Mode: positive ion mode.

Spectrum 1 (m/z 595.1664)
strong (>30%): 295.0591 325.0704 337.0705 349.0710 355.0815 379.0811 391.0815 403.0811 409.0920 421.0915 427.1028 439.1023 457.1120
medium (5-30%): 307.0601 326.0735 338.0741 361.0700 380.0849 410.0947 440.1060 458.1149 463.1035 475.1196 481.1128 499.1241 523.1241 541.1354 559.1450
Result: Main product ions: 337.0705 C19H13O6+, 325.0704 C18H13O6+. [M+H]+, C27H30O15, O=c1cc(-c2ccc(O)cc2)oc2c(C3OC(CO)C(O)C(O)C3O)c(O)c(C3OC(CO)C(O)C(O)C3O)c(O)c12, Vicenin 2 [level 2] Ambiguous: 5,7-dihydroxy-3-(4-hydroxyphenyl)-6,8-bis[3,4,5-trihydroxy-6-(hydroxymethyl)oxan-2-yl]chromen-4-one (O=c1c(-c2ccc(O)cc2)coc2c(C3OC(CO)C(O)C(O)C3O)c(O)c(C3OC(CO)C(O)C(O)C3O)c(O)c12) fits too. Compound class: Flavonoids. Elutes at 202 s.

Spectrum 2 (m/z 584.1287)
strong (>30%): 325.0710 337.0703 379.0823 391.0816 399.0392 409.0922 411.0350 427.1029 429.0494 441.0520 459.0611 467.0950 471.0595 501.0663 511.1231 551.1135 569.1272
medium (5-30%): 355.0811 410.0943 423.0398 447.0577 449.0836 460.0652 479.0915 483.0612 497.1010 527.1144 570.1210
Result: Unassigned. Elutes at 209 s.

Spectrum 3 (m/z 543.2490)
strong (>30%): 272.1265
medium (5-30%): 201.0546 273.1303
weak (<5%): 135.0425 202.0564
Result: Ion formula C32H35N2O6+; adduct and structure open. Class: Benzodioxoles. Estimated probability 1.00. Elutes at 337 s.

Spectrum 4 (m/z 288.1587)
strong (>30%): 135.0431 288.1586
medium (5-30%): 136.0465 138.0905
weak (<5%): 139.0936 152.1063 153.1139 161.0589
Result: Diagnostic: 135.0431 methylenedioxybenzyl or methoxybenzoyl. Putatively Piperanine (C17H21NO3, [M+H]+): O=C(C=CCCc1ccc2c(c1)OCO2)N1CCCCC1. Elutes at 358 s.

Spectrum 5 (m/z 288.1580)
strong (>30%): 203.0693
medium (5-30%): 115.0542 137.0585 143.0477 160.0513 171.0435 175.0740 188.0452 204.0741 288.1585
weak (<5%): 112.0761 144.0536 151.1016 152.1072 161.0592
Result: Fragments: 203.0693 C12H11O3+, 137.0585 C8H9O2+. Ion formula C17H22NO3+; adduct and structure open. Class: Phenols. Estimated probability 1.00. Elutes at 317 s.

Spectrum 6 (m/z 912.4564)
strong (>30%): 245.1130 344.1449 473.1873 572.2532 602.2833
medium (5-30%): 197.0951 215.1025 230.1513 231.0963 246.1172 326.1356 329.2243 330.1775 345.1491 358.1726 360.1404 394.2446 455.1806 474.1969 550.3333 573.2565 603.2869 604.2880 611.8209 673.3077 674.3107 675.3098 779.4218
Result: Not annotated. Elutes at 242 s.

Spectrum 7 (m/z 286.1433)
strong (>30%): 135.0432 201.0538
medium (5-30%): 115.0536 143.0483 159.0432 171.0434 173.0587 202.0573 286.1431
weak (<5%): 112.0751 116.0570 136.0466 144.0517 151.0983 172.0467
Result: Losses: C5H11N (piperidine) to 201.0538. Neutral formula C17H19NO3 ([M+H]+); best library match Piperine, SMILES O=C(C=CC=Cc1ccc2c(c1)OCO2)N1CCCCC1. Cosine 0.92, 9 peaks. Elutes at 361 s.

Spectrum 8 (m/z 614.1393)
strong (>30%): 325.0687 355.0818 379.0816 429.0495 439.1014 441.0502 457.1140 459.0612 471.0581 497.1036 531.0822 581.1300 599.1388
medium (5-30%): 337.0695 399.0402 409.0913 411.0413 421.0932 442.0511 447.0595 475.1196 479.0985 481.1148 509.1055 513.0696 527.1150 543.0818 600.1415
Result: Not annotated. Elutes at 201 s.

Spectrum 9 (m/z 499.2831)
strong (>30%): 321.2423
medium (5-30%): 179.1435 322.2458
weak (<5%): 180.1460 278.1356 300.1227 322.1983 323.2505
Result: Unknown. Elutes at 349 s.

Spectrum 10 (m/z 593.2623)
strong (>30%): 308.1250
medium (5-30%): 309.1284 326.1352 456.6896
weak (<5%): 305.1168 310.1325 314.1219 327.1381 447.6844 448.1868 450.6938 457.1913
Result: Ion formula C34H38N2NaO6+; adduct and structure open. Estimated probability 0.96. Elutes at 361 s.

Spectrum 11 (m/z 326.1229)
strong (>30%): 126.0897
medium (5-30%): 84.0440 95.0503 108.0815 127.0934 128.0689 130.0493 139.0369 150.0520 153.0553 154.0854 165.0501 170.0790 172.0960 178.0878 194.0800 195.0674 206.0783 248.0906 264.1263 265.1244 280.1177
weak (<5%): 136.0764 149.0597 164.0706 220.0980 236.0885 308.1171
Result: Ion formula C15H20NO7+; adduct and structure open. Estimated probability 0.96. Elutes at 277 s.

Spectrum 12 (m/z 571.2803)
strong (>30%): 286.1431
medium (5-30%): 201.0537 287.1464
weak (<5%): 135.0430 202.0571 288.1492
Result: Fragments: 286.1431 C17H20NO3+, 201.0537 C12H9O3+. Ion formula C34H39N2O6+; adduct and structure open. Class: Benzodioxoles. Estimated probability 1.00. Elutes at 361 s.

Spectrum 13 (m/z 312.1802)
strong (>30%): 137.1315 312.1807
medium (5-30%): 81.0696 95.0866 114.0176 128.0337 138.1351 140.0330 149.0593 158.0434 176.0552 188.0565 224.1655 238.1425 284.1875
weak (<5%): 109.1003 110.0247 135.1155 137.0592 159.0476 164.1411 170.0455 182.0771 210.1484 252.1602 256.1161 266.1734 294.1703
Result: C16H26NO5+; most likely C16H25NO5 as [M+H]+. No structure assigned. Estimated probability 0.75. Elutes at 238 s.

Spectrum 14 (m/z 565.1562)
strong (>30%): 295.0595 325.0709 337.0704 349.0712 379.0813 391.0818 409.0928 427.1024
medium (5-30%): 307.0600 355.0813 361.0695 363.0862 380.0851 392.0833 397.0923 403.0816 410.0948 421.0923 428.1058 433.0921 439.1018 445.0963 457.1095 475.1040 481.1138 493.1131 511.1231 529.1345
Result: [M+H]+ of Isoschaftoside (C26H28O14); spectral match. O=c1cc(-c2ccc(O)cc2)oc2c(C3OC(CO)C(O)C(O)C3O)c(O)c(C3OCC(O)C(O)C3O)c(O)c12. Class: Phenylpropanoids and polyketides > Flavonoids. Elutes at 204 s.

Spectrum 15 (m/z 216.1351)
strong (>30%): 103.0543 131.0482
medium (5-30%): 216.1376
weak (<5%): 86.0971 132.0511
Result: Unassigned. Elutes at 334 s.

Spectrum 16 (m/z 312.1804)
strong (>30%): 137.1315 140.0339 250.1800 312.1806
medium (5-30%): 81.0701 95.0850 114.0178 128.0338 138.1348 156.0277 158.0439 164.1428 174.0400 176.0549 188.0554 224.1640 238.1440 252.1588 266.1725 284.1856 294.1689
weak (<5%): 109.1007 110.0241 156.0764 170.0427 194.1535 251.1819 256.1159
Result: Assigned ions: 250.1800 C15H24NO2+, 140.0339 C6H6NO3+, 137.1315 C10H17+. C16H26NO5+; most likely C16H25NO5 as [M+H]+. No structure assigned. Estimated probability 0.75. Elutes at 259 s.

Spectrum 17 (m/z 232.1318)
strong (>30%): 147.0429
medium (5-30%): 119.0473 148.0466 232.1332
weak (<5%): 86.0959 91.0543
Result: Ion formula C14H18NO2+; adduct and structure open. Estimated probability 1.00. Elutes at 288 s.

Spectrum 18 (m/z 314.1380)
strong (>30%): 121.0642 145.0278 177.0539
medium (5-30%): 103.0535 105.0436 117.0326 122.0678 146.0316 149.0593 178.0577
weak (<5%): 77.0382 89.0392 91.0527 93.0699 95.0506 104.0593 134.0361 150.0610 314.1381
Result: [M+H]+, C18H19NO4, c1(O)ccc(CCNC(=O)C=Cc2ccc(O)c(OC)c2)cc1, feruloyltyramine [level 2]. Compound class: Phenols. Elutes at 268 s.

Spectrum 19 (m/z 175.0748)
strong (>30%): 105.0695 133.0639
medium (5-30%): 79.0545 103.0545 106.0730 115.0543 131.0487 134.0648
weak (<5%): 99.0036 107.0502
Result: Ion formula C11H11O2+; adduct and structure open. Estimated probability 1.00. Elutes at 340 s.

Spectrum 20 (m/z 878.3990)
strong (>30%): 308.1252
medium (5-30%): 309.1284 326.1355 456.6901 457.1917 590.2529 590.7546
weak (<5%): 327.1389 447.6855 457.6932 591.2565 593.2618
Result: Not annotated. Elutes at 362 s.

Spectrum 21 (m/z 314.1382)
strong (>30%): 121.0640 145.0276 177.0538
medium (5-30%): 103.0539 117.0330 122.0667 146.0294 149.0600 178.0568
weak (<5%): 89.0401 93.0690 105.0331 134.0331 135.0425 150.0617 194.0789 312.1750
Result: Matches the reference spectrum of feruloyltyramine. Formula C18H19NO4, ion [M+H]+, structure COc1cc(C=CC(=O)NCCc2ccc(O)cc2)ccc1O. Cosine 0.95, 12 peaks. Elutes at 254 s.

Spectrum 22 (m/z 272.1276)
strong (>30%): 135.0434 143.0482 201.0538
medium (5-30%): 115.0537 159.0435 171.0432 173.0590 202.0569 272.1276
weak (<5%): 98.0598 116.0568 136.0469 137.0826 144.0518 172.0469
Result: Neutral losses: C4H9N (pyrrolidine) to 201.0538. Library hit: Piperyline; C16H17NO3; [M+H]+; C1CCCN1C(=O)C=CC=Cc1ccc2c(c1)OCO2. Elutes at 335 s.

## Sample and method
Source given for the study: food metagenome
Mass spectrometer: maXis
Extract: ethanol-water (19:1)
Setting: solid material, frozen
Material: Palm_hearts_cooked_assume_fat_not_added_in_cooking
Food category: food_source_plant
Method: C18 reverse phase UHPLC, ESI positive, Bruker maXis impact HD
Data set: GFOP - Food - Beverage - Data set 1
